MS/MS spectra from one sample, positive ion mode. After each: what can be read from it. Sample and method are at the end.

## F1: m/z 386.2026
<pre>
- (57.0345 20) C3H5O+
- (69.0343 67) C4H5O+
- (70.0660 43)
- (72.0816 29)
- (84.0814 22)
- (85.0291 94) C4H5O2+
- (86.0971 26)
- (87.0447 51) C4H7O2+
- (97.0290 57) C5H5O2+
- (115.0394 82) C5H7O3+
- (127.0392 20) C6H7O3+
- (133.0498 100) C5H9O4+
- (145.0498 41) C6H9O4+
- (163.0604 20) C6H11O5+
</pre>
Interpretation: Composition C15H32NO10+; not identified further. (p = 1.00). Collision energy 27.5.

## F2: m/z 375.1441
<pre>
- (107.0498 5) C7H7O+
- (122.0366 7)
- (137.0599 100) C8H9O2+
- (161.0599 7) C10H9O2+
- (167.0705 22) C9H11O3+
- (191.0709 5) C11H11O3+
- (265.0863 4) C17H13O3+
- (309.1119 5) C19H17O4+ (CH6O3 lost)
</pre>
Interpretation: Composition C20H23O7+; not identified further. (p = 0.99). Collision energy 27.5.
Ranked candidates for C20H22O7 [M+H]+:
Nortrachelogenin, COc1cc(CC2COC(=O)C2(O)Cc2ccc(O)c(OC)c2)ccc1O (0.06)
COc1cc(C2OCC3(OC3c3ccc(O)c(OC)c3)C2CO)ccc1O (0.04)
not listed (0.90)

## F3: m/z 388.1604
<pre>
- (69.0343 33) C4H5O+
- (81.0343 24) C5H5O+
- (85.0291 100) C4H5O2+
- (87.0083 41) C3H3O3+
- (97.0290 31) C5H5O2+
- (99.0447 13) C5H7O2+
- (105.0187 72) C3H5O4+
- (105.0703 22) C8H9+
- (109.0288 28) C6H5O2+
- (127.0393 71) C6H7O3+
- (145.0496 36) C6H9O4+
- (159.0289 17) C6H7O5+
- (177.0548 13) C10H9O3+
- (231.0502 27) C9H11O7+
</pre>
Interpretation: Likely formula C17H22O9 ([M+NH4]+, ion C17H26NO9+). Likely class: Organooxygen compounds. (p = 0.98). Collision energy 27.5.
Ranked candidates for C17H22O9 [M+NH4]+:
O=C(O)CC(=O)OCC1OC(OCCc2ccccc2)C(O)C(O)C1O (in silico) (0.15)
not listed (0.85)

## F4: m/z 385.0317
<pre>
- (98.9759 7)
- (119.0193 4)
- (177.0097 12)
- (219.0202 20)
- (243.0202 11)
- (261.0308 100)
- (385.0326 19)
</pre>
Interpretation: Unknown. Collision energy 27.5.

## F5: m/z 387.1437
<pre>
- (122.0365 7)
- (137.0598 100) C8H9O2+
- (151.0392 9) C8H7O3+
- (167.0705 15) C9H11O3+
- (181.0496 30) C9H9O4+
- (191.0704 10) C11H11O3+
- (357.1336 12) C20H21O6+ (CH2O lost)
- (387.1441 39) C21H23O7+ (precursor)
</pre>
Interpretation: Composition C21H23O7+; not identified further. (p = 1.00). Collision energy 27.5.

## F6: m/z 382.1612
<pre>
- (60.0452 19) C2H6NO+
- (70.0659 16) C4H8N+
- (74.0608 13) C3H8NO+
- (84.0450 17) C4H6NO+
- (87.0447 14) C4H7O2+
- (120.0811 100) C8H10N+
- (126.0552 22) C6H8NO2+
- (130.0652 18) C9H8N+
- (136.0619 15)
- (166.0865 22) C9H12NO2+
- (189.0872 32) C7H13N2O4+
- (217.0818 31) C8H13N2O5+
- (220.1192 12) C9H18NO5+
- (235.1076 48) C12H15N2O3+
</pre>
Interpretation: Likely formula C17H23N3O7 ([M+H]+, ion C17H24N3O7+). (p = 0.96). Collision energy 27.5.
Ranked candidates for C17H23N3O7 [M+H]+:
Asp-Thr-Phe, CC(O)C(NC(=O)C(N)CC(=O)O)C(=O)NC(Cc1ccccc1)C(=O)O (0.07)
Asp-Phe-Thr, CC(O)C(NC(=O)C(Cc1ccccc1)NC(=O)C(N)CC(=O)O)C(=O)O (0.06)
not listed (0.87)

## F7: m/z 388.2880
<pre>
- (56.0504 43) C3H6N+
- (57.0708 9) C4H9+
- (61.0116 21) C2H5S+
- (71.0862 7) C5H11+
- (81.0704 5) C6H9+
- (87.0270 5) C4H7S+
- (95.0860 7) C7H11+
- (102.0556 6) C4H8NO2+
- (104.0534 80) C4H10NS+
- (105.0375 10)
- (133.0320 38) C5H9O2S+
- (150.0585 100) C5H12NO2S+
- (324.3259 19)
- (340.2849 15) C20H38NO3+ (CH4S lost)
</pre>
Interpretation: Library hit: Met-C16:0; C21H41NO3S; [M+H]+; CCCCCCCCCCCCCCCC(=O)NC(CCSC)C(=O)O. Branching and double-bond position are not determined by this spectrum. Collision energy 27.5.

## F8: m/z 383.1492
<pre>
- (105.0704 11) C8H9+
- (137.0599 100) C8H9O2+
- (161.0599 36) C10H9O2+
- (199.0756 25) C13H11O2+
- (202.0779 12) C16H10+•
- (203.0857 19) C16H11+
- (231.0806 25) C17H11O+
- (248.0837 18) C17H12O2+•
- (259.0756 20)
- (260.0829 11) C18H12O2+•
- (263.1072 16) C18H15O2+
- (276.0782 10) C18H12O3+•
- (291.1017 77) C19H15O3+ (C3H8O3 lost)
- (323.1278 25) C20H19O4+ (C2H4O2 lost)
</pre>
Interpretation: Composition C22H23O6+; not identified further. (p = 1.00). Collision energy 27.5.

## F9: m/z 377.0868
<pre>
- (154.9976 5)
- (164.0471 5) C9H8O3+•
- (169.0133 14) C7H5O5+
- (182.9926 14)
- (197.0082 23) C8H5O6+
- (198.0159 9) C8H6O6+•
- (201.0031 10) C7H5O7+
- (212.0313 5) C9H8O6+•
- (215.0188 11) C8H7O7+
- (216.0265 8) C8H8O7+•
- (326.0427 6) C17H10O7+•
- (347.0396 19) C16H11O9+ (C2H6 lost)
- (362.0627 11)
- (377.0867 100) C18H17O9+ (precursor)
</pre>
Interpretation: Likely formula C18H16O9 ([M+H]+, ion C18H17O9+). (p = 1.00). Collision energy 27.5.

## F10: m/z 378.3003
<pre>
- (55.0551 10) C4H7+
- (67.0551 6) C5H7+
- (72.0816 100) C4H10N+
- (79.0550 6) C6H7+
- (81.0707 7) C6H9+
- (93.0704 6) C7H9+
- (95.0861 5) C7H11+
- (107.0862 4) C8H11+
- (118.0866 52) C5H12NO2+
- (261.2220 5) C18H29O+
- (332.2950 5) C22H38NO+ (CH2O2 lost)
- (337.2043 9)
- (355.2159 12)
- (378.2995 6) C23H40NO3+ (precursor)
</pre>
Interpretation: Composition C23H40NO3+; not identified further. Likely class: Carboxylic acids and derivatives. (p = 1.00). Collision energy 27.5.

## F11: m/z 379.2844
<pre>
- (55.0551 100) C4H7+
- (67.0551 53) C5H7+
- (69.0707 34) C5H9+
- (81.0706 69) C6H9+
- (83.0862 69) C6H11+
- (93.0705 33) C7H9+
- (95.0861 70) C7H11+
- (107.0860 31) C8H11+
- (109.1016 26) C8H13+
- (111.0444 31) C6H7O2+
- (305.2473 79) C20H33O2+ (C3H6O2 lost)
- (347.2580 84) C22H35O3+ (CH4O lost)
- (351.2896 23) C22H39O3+ (CO lost)
- (379.2835 38) C23H39O4+ (precursor)
</pre>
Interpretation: Composition C23H39O4+; not identified further. (p = 0.99). Collision energy 27.5.

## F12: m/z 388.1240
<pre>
- (70.0659 5) C4H8N+
- (73.0292 5) C3H5O2+
- (84.0814 4) C5H10N+
- (85.0291 11) C4H5O2+
- (86.0971 5) C5H12N+
- (110.0604 46) C6H8NO+
- (113.0237 5) C5H5O3+
- (138.0550 100) C7H8NO2+
- (141.0182 5) C6H5O4+
- (194.0813 21) C10H12NO3+
- (212.0918 83) C10H14NO4+
- (388.1236 17) C16H22NO10+ (precursor)
</pre>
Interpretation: Composition C16H22NO10+; not identified further. (p = 0.99). Collision energy 27.5.

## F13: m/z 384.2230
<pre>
- (55.0551 11) C4H7+
- (67.0551 42) C5H7+
- (70.0660 12)
- (81.0706 100) C6H9+
- (85.0290 22) C4H5O2+
- (97.0289 7) C5H5O2+
- (123.1171 97) C9H15+
- (141.1274 69) C9H17O+
- (143.0820 6)
- (159.1381 42) C9H19O2+
- (187.1328 7) C10H19O3+
- (205.1436 80) C10H21O4+
- (209.0267 15)
- (297.0432 9)
</pre>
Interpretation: Likely formula C16H30O9 ([M+NH4]+, ion C16H34NO9+). (p = 0.98). Collision energy 27.5.

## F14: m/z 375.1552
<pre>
- (110.0969 7) C7H12N+
- (120.0812 8) C8H10N+
- (138.0914 7) C8H12NO+
- (148.0394 100) C8H6NO2+
- (166.0501 16) C8H8NO3+
- (166.0866 19) C9H12NO2+
- (172.0394 19) C10H6NO2+
- (190.0497 8) C10H8NO3+
- (204.0657 29) C11H10NO3+
- (255.1128 14) C15H15N2O2+
- (273.1234 11) C15H17N2O3+
- (283.1078 13) C16H15N2O3+ (C3H8O3 lost)
- (301.1184 74) C16H17N2O4+ (C3H6O2 lost)
- (343.1291 18) C18H19N2O5+ (CH4O lost)
</pre>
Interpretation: Likely formula C19H22N2O6 ([M+H]+, ion C19H23N2O6+). (p = 0.83). Collision energy 27.5.

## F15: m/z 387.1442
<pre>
- (70.0660 4)
- (86.0972 5)
- (122.0365 7)
- (137.0599 100) C8H9O2+
- (145.0284 5) C9H5O2+
- (167.0706 13) C9H11O3+
- (177.0548 11) C10H9O3+
- (181.0497 12) C9H9O4+
- (207.1385 5) C13H19O2+
- (357.1336 13) C20H21O6+ (CH2O lost)
- (387.1441 37) C21H23O7+ (precursor)
</pre>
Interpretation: Composition C21H23O7+; not identified further. (p = 1.00). Collision energy 27.5.

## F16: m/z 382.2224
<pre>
- (164.0708 10) C9H10NO2+
- (177.0786 24) C10H11NO2+•
- (274.1802 6) C17H24NO2+
- (302.1749 8) C18H24NO3+ (C2H8O3 lost)
- (320.1857 100) C18H26NO4+ (C2H6O2 lost)
- (364.2119 33) C20H30NO5+ (H2O lost)
- (382.2229 20) C20H32NO6+ (precursor)
</pre>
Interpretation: Composition C20H32NO6+; not identified further. (p = 0.99). Collision energy 27.5.

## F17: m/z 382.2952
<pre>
- (56.0504 26) C3H6N+
- (67.0550 13) C5H7+
- (74.0608 61) C3H8NO+
- (81.0706 11) C6H9+
- (95.0861 9) C7H11+
- (102.0555 49) C4H8NO2+
- (109.1016 4) C8H13+
- (120.0658 100) C4H10NO3+
</pre>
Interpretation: Composition C22H40NO4+; not identified further. (p = 1.00). Collision energy 27.5.

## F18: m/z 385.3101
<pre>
- (67.0551 37) C5H7+
- (69.0707 43) C5H9+
- (81.0706 77) C6H9+
- (93.0705 62) C7H9+
- (95.0861 81) C7H11+
- (105.0703 63) C8H9+
- (107.0860 61) C8H11+
- (109.1016 62) C8H13+
- (119.0858 50) C9H11+
- (121.1015 60) C9H13+
- (133.1014 39) C10H13+
- (135.1170 32) C10H15+
- (147.1169 42) C11H15+
- (385.3108 100) C26H41O2+ (precursor)
</pre>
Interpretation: Composition C26H41O2+; not identified further. Likely class: Steroids and steroid derivatives. (p = 1.00). Collision energy 27.5.

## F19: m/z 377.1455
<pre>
- (57.0344 6) C3H5O+
- (61.0293 3) C2H5O2+
- (69.0343 13) C4H5O+
- (70.0660 5)
- (71.0499 3) C4H7O+
- (81.0342 3) C5H5O+
- (99.0446 5) C5H7O2+
- (172.0870 26) C10H10N3+
- (198.0663 6) C11H8N3O+
- (200.0819 5) C11H10N3O+
- (216.0771 13) C11H10N3O2+
- (243.0878 63) C12H11N4O2+ (piece *n1c2nc(=O)[nH]c(=O)c-2nc2cc(C)c(C)cc21)
- (359.1347 3) C17H19N4O5+ (H2O lost)
- (377.1457 100) C17H21N4O6+ (precursor)
</pre>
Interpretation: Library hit: Riboflavin; C17H20N4O6; [M+H]+; Cc1cc2nc3c(=O)[nH]c(=O)nc-3n(CC(O)C(O)C(O)CO)c2cc1C. Class: Pteridines and derivatives. Collision energy 27.5.

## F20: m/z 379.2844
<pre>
- (55.0551 15) C4H7+
- (57.0708 21) C4H9+
- (67.0551 14) C5H7+
- (69.0707 23) C5H9+
- (81.0706 32) C6H9+
- (93.0705 21) C7H9+
- (95.0862 23) C7H11+
- (107.0860 22) C8H11+
- (135.0805 20) C9H11O+
- (137.0597 26) C8H9O2+
- (347.2581 100) C22H35O3+ (CH4O lost)
- (351.2894 27) C22H39O3+ (CO lost)
- (361.2735 20) C23H37O3+ (H2O lost)
- (379.2847 89) C23H39O4+ (precursor)
</pre>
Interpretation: Composition C23H39O4+; not identified further. (p = 0.99). Collision energy 27.5.

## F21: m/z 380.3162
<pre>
- (55.0551 9) C4H7+
- (67.0551 8) C5H7+
- (72.0816 100) C4H10N+
- (81.0706 8) C6H9+
- (95.0861 7) C7H11+
- (118.0866 51) C5H12NO2+
- (334.3110 5) C22H40NO+ (CH2O2 lost)
</pre>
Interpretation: Likely formula C23H41NO3 ([M+H]+, ion C23H42NO3+). Likely class: Carboxylic acids and derivatives. (p = 0.97). Collision energy 27.5.

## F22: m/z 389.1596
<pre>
- (86.0971 24)
- (131.0493 29) C9H7O+
- (137.0598 50) C8H9O2+
- (167.0705 27) C9H11O3+
- (174.0678 25) C11H10O2+•
- (177.0548 24) C10H9O3+
- (181.0497 47) C9H9O4+
- (189.0910 44) C12H13O2+
- (209.0810 30) C11H13O4+
- (219.1016 100) C13H15O3+
- (277.0859 29) C18H13O3+
- (339.1232 42) C20H19O5+ (CH6O2 lost)
- (371.1494 43) C21H23O6+ (H2O lost)
- (389.1640 35) C21H25O7+ (precursor)
</pre>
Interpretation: The ion is best explained as C21H25O7+. Collision energy 27.5.

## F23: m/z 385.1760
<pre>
- (70.0660 16) C4H8N+
- (72.0816 11) C4H10N+
- (117.0339 9) C8H5O+
- (135.0441 15) C8H7O2+
- (137.0598 7) C8H9O2+
- (145.0285 19) C9H5O2+
- (163.0391 91) C9H7O3+
- (177.0548 8) C10H9O3+
- (194.0034 38)
- (206.1177 36) C12H16NO2+
- (209.0268 100)
- (223.1441 8) C12H19N2O2+
- (297.0429 11)
- (385.1759 65) C21H25N2O5+ (precursor)
</pre>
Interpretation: Likely formula C21H24N2O5 ([M+H]+, ion C21H25N2O5+). (p = 0.91). Collision energy 27.5.
Ranked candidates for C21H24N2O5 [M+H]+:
O=C(C=Cc1ccc(O)c(O)c1)NCCCCNC(=O)Cc1ccc(O)cc1 (in silico) (0.20)
not listed (0.80)

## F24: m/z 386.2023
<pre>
- (57.0344 20) C3H5O+
- (69.0343 73) C4H5O+
- (70.0659 28)
- (72.0816 13)
- (84.0815 12)
- (85.0291 99) C4H5O2+
- (86.0973 12)
- (87.0447 45) C4H7O2+
- (97.0290 60) C5H5O2+
- (115.0393 74) C5H7O3+
- (127.0393 19) C6H7O3+
- (133.0497 100) C5H9O4+
- (145.0496 46) C6H9O4+
- (163.0602 20) C6H11O5+
</pre>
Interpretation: Composition C15H32NO10+; not identified further. (p = 1.00). Collision energy 27.5.

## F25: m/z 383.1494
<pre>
- (105.0704 14) C8H9+
- (137.0599 100) C8H9O2+
- (161.0600 39) C10H9O2+
- (199.0756 22) C13H11O2+
- (202.0779 14) C16H10+•
- (203.0859 19) C16H11+
- (203.1799 11)
- (231.0807 24) C17H11O+
- (248.0837 15) C17H12O2+•
- (259.0756 19)
- (260.0833 11) C18H12O2+•
- (263.1068 12) C18H15O2+
- (291.1017 73) C19H15O3+ (C3H8O3 lost)
- (323.1280 24) C20H19O4+ (C2H4O2 lost)
</pre>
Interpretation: Composition C22H23O6+; not identified further. (p = 1.00). Collision energy 27.5.

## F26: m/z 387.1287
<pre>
- (89.0392 8) C7H5+
- (117.0339 25) C8H5O+
- (145.0285 56) C9H5O2+
- (149.0602 8) C9H9O2+
- (177.0548 100) C10H9O3+
</pre>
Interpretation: Likely formula C17H22O10 ([M+H]+, ion C17H23O10+). Likely class: Cinnamic acids and derivatives. (p = 0.99). Collision energy 27.5.

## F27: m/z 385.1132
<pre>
- (85.0291 79) C4H5O2+
- (91.0549 35) C7H7+
- (129.0702 40) C10H9+
- (137.0598 77) C8H9O2+
- (147.0443 45) C9H7O2+
- (151.0755 48) C9H11O2+
- (157.0650 38) C11H9O+
- (161.0599 80) C10H9O2+
- (165.0548 100) C9H9O3+
- (175.0755 43) C11H11O2+
- (179.0704 63) C10H11O3+
- (203.0703 97) C12H11O3+
- (245.0811 63) C14H13O4+
- (263.0916 36) C14H15O5+
</pre>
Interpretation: Level 4: C17H20O10 | [M+H]+. Collision energy 27.5.

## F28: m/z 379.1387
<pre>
- (70.0659 15)
- (81.0341 9) C5H5O+
- (84.0814 9)
- (86.0971 10)
- (95.0497 20) C6H7O+
- (97.0654 33) C6H9O+
- (123.0442 15) C7H7O2+
- (127.0756 100) C7H11O2+
- (151.0392 43) C8H7O3+
- (155.0704 38) C8H11O3+
- (163.0390 11) C9H7O3+
- (183.0654 78) C9H11O4+
- (215.0703 13) C13H11O3+
- (291.1225 15) C16H19O5+ (C3H4O3 lost)
</pre>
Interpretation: Ion C19H23O8+; neutral C19H22O8, RDBE 9; structure open. Collision energy 27.5.

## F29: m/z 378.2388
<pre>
- (69.0707 7) C5H9+
- (70.0659 9) C4H8N+
- (72.0816 47) C4H10N+
- (86.0971 100) C5H12N+
- (120.0811 13) C8H10N+
- (166.0863 6) C9H12NO2+
- (181.0495 5) C9H9O4+
- (185.1650 47) C10H21N2O+
- (207.0654 5) C11H11O4+
- (213.1598 28) C11H21N2O2+
</pre>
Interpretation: Likely formula C20H31N3O4 ([M+H]+, ion C20H32N3O4+). Likely class: Polypeptides. (p = 0.99). Collision energy 27.5.
Ranked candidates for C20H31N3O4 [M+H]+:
Ile-Val-Phe, CCC(C)C(N)C(=O)NC(C(=O)NC(Cc1ccccc1)C(=O)O)C(C)C (0.44)
Leu-Val-Phe, CC(C)CC(N)C(=O)NC(C(=O)NC(Cc1ccccc1)C(=O)O)C(C)C (0.04)
Val-Ile-Phe, CCC(C)C(NC(=O)C(N)C(C)C)C(=O)NC(Cc1ccccc1)C(=O)O (0.03)
not listed (0.49)

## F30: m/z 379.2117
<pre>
- (67.0551 36) C5H7+
- (81.0707 71) C6H9+
- (91.0548 39) C7H7+
- (93.0705 76) C7H9+
- (95.0862 77) C7H11+
- (105.0704 61) C8H9+
- (107.0861 73) C8H11+
- (119.0859 85) C9H11+
- (121.1016 100) C9H13+
- (133.1014 44) C10H13+
- (135.1171 39) C10H15+
- (159.1172 46) C12H15+
- (161.1324 37) C12H17+
- (189.1640 50) C14H21+
</pre>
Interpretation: Composition C21H31O6+; not identified further. Likely class: Prenol lipids. (p = 0.98). Collision energy 27.5.

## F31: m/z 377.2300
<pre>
- (67.0550 5) C5H7+
- (69.0707 4) C5H9+
- (81.0706 6) C6H9+
- (93.0704 4) C7H9+
- (95.0861 6) C7H11+
- (107.0860 3) C8H11+
- (109.1013 3) C8H13+
- (157.1014 7) C12H13+
- (171.1170 5) C13H15+
- (173.1326 4) C13H17+
- (305.2475 5)
- (315.2291 10) C19H32NaO2+ (CH2O3 lost)
- (359.2194 8) C20H32NaO4+ (H2O lost)
- (377.2299 100) C20H34NaO5+ (precursor)
</pre>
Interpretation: Likely formula C20H34O5 ([M+Na]+, ion C20H34NaO5+). (p = 1.00). Collision energy 27.5.
Ranked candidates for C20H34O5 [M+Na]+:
dinoprost, CCCCCC(O)C=CC1C(O)CC(O)C1CC=CCCCC(=O)O (0.16)
not listed (0.84)

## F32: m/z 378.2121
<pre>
- (55.0551 8) C4H7+
- (81.0706 6) C6H9+
- (83.0498 5) C5H7O+
- (93.0706 6) C7H9+
- (95.0862 7) C7H11+
- (107.0860 10) C8H11+
- (111.0445 46) C6H7O2+
- (125.0601 12) C7H9O2+
- (135.0809 7) C9H11O+
- (135.1171 13) C10H15+
- (145.1014 8) C11H13+
- (163.1117 12) C11H15O+
- (181.1225 100) C11H17O2+
- (199.1331 44) C11H19O3+
</pre>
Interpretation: Likely formula C17H28O8 ([M+NH4]+, ion C17H32NO8+). (p = 0.97). Collision energy 27.5.

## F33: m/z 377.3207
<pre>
- (81.0707 15) C6H9+
- (95.0862 19) C7H11+
- (109.1018 7) C8H13+
- (137.1327 6) C10H17+
- (142.0779 9) C11H10+•
- (143.0857 6) C11H11+
- (157.1014 44) C12H13+
- (171.1171 30) C13H15+
- (173.1328 21) C13H17+
- (183.1174 7) C14H15+
- (197.1330 8) C15H17+
- (211.1483 6) C16H19+
- (225.1639 9) C17H21+
- (377.3206 100) C28H41+ (precursor)
</pre>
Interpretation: Composition C28H41+; not identified further. Likely class: Steroids and steroid derivatives. (p = 0.93). Collision energy 27.5.

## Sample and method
Study organism: Bassia scoparia
MS platform: Q Exactive
Dataset: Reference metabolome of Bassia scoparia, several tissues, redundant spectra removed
